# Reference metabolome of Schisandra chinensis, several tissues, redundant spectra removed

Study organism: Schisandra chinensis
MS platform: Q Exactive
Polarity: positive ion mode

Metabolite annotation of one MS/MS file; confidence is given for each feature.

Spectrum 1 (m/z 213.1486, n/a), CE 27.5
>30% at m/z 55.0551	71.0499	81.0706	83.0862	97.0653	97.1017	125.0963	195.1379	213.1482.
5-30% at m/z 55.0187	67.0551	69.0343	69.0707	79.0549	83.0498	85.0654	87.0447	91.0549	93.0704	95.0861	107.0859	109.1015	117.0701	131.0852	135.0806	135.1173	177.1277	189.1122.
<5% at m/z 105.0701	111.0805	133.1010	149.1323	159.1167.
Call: Ion formula C12H21O3+; adduct and structure open.
Peak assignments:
m/z 55.0187 C3H3O+
m/z 55.0551 C4H7+
m/z 67.0551 C5H7+
m/z 69.0343 C4H5O+
m/z 69.0707 C5H9+
m/z 71.0499 C4H7O+
m/z 79.0549 C6H7+
m/z 81.0706 C6H9+
m/z 83.0498 C5H7O+
m/z 83.0862 C6H11+
m/z 85.0654 C5H9O+
m/z 87.0447 C4H7O2+
m/z 91.0549 C7H7+
m/z 93.0704 C7H9+
m/z 95.0861 C7H11+
m/z 97.0653 C6H9O+
m/z 97.1017 C7H13+
m/z 105.0701 C8H9+
m/z 107.0859 C8H11+
m/z 109.1015 C8H13+
m/z 111.0805 C7H11O+
m/z 117.0701 C9H9+ loss of C3H12O3
m/z 125.0963 C8H13O+ loss of C4H8O2
m/z 131.0852 C10H11+ loss of C2H10O3
m/z 133.1010 C10H13+ loss of C2H8O3
m/z 135.0806 C9H11O+ loss of C3H10O2
m/z 135.1173 C10H15+ loss of C2H6O3
m/z 149.1323 C11H17+ loss of CH2O2 + H2O
m/z 159.1167 C12H15+ loss of 3 H2O
m/z 177.1277 C12H17O+ loss of 2 H2O
m/z 195.1379 C12H19O2+ loss of H2O
m/z 213.1482 C12H21O3+ (precursor)

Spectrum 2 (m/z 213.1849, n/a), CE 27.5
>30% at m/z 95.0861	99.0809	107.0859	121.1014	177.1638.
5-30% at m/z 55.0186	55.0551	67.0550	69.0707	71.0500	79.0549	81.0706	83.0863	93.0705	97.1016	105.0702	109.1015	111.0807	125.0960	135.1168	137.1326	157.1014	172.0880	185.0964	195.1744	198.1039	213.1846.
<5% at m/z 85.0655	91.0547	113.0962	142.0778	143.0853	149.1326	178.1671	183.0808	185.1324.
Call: Ion formula C13H25O2+; adduct and structure open.
Peak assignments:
m/z 55.0186 C3H3O+
m/z 55.0551 C4H7+
m/z 67.0550 C5H7+
m/z 69.0707 C5H9+
m/z 71.0500 C4H7O+
m/z 79.0549 C6H7+
m/z 81.0706 C6H9+
m/z 83.0863 C6H11+
m/z 85.0655 C5H9O+
m/z 91.0547 C7H7+
m/z 93.0705 C7H9+
m/z 95.0861 C7H11+
m/z 97.1016 C7H13+
m/z 99.0809 C6H11O+
m/z 105.0702 C8H9+
m/z 107.0859 C8H11+
m/z 109.1015 C8H13+
m/z 111.0807 C7H11O+
m/z 113.0962 C7H13O+
m/z 125.0960 C8H13O+ loss of C5H12O
m/z 135.1168 C10H15+ loss of C3H10O2
m/z 137.1326 C10H17+ loss of C3H8O2
m/z 149.1326 C11H17+ loss of C2H8O2
m/z 177.1638 C13H21+ loss of 2 H2O
m/z 195.1744 C13H23O+ loss of H2O
m/z 213.1846 C13H25O2+ (precursor)

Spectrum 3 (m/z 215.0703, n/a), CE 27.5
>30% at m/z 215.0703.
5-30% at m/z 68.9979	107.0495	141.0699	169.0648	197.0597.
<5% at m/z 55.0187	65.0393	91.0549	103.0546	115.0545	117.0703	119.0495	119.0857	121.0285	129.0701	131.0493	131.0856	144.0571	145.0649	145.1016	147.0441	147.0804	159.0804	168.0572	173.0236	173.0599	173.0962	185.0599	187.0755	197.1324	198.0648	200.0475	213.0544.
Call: C13H11O3+; most likely C13H10O3 as [M+H]+. No structure assigned.
Possible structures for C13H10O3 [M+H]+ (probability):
9H-xanthene-1,3-diol, Oc1cc(O)c2c(c1)Oc1ccccc1C2, p=32%
9H-xanthene-1,7-diol, Oc1ccc2c(c1)Cc1c(O)cccc1O2, p=21%
other, p=47%
Peak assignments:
m/z 55.0187 C3H3O+
m/z 65.0393 C5H5+
m/z 68.9979 C3HO2+
m/z 91.0549 C7H7+
m/z 103.0546 C8H7+
m/z 107.0495 C7H7O+
m/z 115.0545 C9H7+
m/z 117.0703 C9H9+ loss of C4H2O3
m/z 119.0495 C8H7O+ loss of C5H4O2
m/z 121.0285 C7H5O2+ loss of C6H6O
m/z 129.0701 C10H9+ loss of C3H2O3
m/z 131.0493 C9H7O+ loss of C4H4O2
m/z 131.0856 C10H11+ loss of C3O3
m/z 141.0699 C11H9+ loss of C2H2O3
m/z 144.0571 C10H8O+•
m/z 145.0649 C10H9O+ loss of C3H2O2
m/z 147.0441 C9H7O2+ loss of C4H4O
m/z 159.0804 C11H11O+ loss of C2O2
m/z 169.0648 C12H9O+ loss of CH2O2
m/z 173.0599 C11H9O2+ loss of C2H2O
m/z 185.0599 C12H9O2+ loss of CH2O
m/z 187.0755 C12H11O2+ loss of CO
m/z 197.0597 C13H9O2+ loss of H2O
m/z 215.0703 C13H11O3+ (precursor)
